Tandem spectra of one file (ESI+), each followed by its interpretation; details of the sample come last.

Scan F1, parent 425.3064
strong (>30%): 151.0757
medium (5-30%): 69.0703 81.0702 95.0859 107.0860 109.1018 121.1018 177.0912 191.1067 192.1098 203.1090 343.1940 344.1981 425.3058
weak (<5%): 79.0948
Composition C28H41O3+; not identified further. Elutes at 7.5 min.
Peaks:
425.3058 = C28H41O3+ (precursor)
191.1067 = C12H15O2+
177.0912 = C11H13O2+
151.0757 = C9H11O2+
121.1018 = C9H13+
109.1018 = C8H13+
107.0860 = C8H11+
95.0859 = C7H11+
81.0702 = C6H9+
69.0703 = C5H9+

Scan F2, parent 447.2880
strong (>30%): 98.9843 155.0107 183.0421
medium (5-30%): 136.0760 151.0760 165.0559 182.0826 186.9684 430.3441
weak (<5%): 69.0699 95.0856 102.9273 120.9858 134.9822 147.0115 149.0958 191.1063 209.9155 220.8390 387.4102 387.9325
Composition C28H40NaO3+; not identified further. This ion alone may not settle the call. Elutes at 7.5 min.
Peaks:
191.1063 = C12H15O2+
183.0421 = C10H8NaO2+
165.0559 = C9H9O3+
151.0760 = C9H11O2+
149.0958 = C10H13O+
95.0856 = C7H11+

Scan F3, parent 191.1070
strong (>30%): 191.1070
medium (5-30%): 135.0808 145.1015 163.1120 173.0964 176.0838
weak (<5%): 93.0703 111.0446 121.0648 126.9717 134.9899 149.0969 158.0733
Composition C12H15O2+; not identified further. Elutes at 7.5 min.
Peaks:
191.1070 = C12H15O2+ (precursor)
176.0838 = C11H12O2+•
173.0964 = C12H13O+
163.1120 = C11H15O+
149.0969 = C10H13O+
145.1015 = C11H13+
135.0808 = C9H11O+
121.0648 = C8H9O+
111.0446 = C6H7O2+
93.0703 = C7H9+

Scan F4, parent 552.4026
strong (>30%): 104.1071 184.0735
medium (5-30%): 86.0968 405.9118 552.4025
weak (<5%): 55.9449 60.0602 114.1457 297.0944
LPC 20:0, C28H58NO7P, [M+H]+; lysophosphatidylcholine by its class-specific fragments. Elutes at 7.4 min.
Peaks:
552.4025 = C28H59NO7P+ (precursor)
184.0735 = C5H15NO4P+
104.1071 = C5H14NO+
86.0968 = C5H12N+

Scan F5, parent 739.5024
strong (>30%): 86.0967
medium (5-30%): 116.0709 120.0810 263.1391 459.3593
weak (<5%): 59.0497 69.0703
Ion C42H67N4O7+, likely [M+H]+ of C42H66N4O7; structure open. Class: Carboxylic acids and derivatives. Elutes at 7.5 min.
Candidates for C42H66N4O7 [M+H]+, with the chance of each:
0.18 CCCCCC=CCC=CCCCCCCCC(=O)NC(C(=O)NC(C(=O)NC(Cc1ccccc1)C(=O)N1CCCC1C(=O)O)C(C)CC)C(C)O (in silico)
0.82 something else
Peaks:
459.3593 = C28H47N2O3+
263.1391 = C14H19N2O3+
120.0810 = C8H10N+
116.0709 = C5H10NO2+
86.0967 = C5H12N+

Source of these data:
Organism or sample type: Mus musculus
MS platform: Q Exactive
Preparation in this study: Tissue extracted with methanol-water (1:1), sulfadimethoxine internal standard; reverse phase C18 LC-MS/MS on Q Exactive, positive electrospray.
Extract: methanol-water (1:1)
Method: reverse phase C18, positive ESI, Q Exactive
Data set: ABX 3D Mouse Plates 1-16
MassIVE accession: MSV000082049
